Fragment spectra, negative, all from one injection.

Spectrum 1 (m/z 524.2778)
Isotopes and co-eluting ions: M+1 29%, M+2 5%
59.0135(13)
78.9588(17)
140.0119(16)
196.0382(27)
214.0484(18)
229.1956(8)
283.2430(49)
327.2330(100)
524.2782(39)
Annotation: Fragments are those of a lysophosphatidylethanolamine. Mass fits LPE 22:6, C27H44NO7P, as [M-H]-. RT = 5.5 min CE 30.
Peak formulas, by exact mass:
524.2782 = C27H43NO7P- (precursor)
327.2330 = C22H31O2-
283.2430 = C21H31-
229.1956 = C17H25-
214.0484 = C5H13NO6P-
196.0382 = C5H11NO5P-
140.0119 = C2H7NO4P-
78.9588 = O3P-
59.0135 = C2H3O2-

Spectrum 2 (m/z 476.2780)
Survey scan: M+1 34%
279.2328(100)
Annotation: Lipid: LPE 18:2 (C23H44NO7P, [M-H]-). RT = 5.5 min CE 30.
Peak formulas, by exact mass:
279.2328 = C18H31O2-

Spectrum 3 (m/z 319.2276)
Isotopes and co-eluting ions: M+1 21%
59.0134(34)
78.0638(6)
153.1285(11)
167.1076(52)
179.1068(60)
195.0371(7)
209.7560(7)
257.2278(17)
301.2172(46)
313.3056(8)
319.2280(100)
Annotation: C20H31O3-; most likely C20H32O3 as [M-H]-. No structure assigned. (p = 0.95). RT = 5.5 min CE 30.
Peak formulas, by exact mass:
319.2280 = C20H31O3- (precursor)
301.2172 = C20H29O2- loss of H2O
257.2278 = C19H29- loss of CH2O3
179.1068 = C11H15O2-
167.1076 = C10H15O2-
153.1285 = C10H17O-
59.0134 = C2H3O2-

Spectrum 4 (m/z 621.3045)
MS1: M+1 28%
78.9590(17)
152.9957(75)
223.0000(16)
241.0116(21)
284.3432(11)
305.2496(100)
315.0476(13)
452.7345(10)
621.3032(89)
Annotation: [M-H]- of LPI 20:3, C29H51O12P (rule-based lipid annotation). RT = 5.5 min CE 30.
Peak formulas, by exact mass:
621.3032 = C29H50O12P- (precursor)
315.0476 = C9H16O10P-
305.2496 = C20H33O2-
241.0116 = C6H10O8P-
152.9957 = C3H6O5P-
78.9590 = O3P-

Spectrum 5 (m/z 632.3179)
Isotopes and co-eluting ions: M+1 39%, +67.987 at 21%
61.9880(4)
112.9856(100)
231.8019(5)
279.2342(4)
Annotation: Composition C28H52NNaO11P-; not identified further. This ion alone may not settle the call. (p = 0.95). RT = 5.5 min CE 30.
Peak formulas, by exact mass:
112.9856 = C2H2NaO4-

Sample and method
Mass spectrometer: Thermo Q Exactive Orbitrap
Sample: method: negative mode; run type: pooled QC; sample source: Heart; genotype: CHCHD10 S55L Het; treatment: High Fat Diet
Study: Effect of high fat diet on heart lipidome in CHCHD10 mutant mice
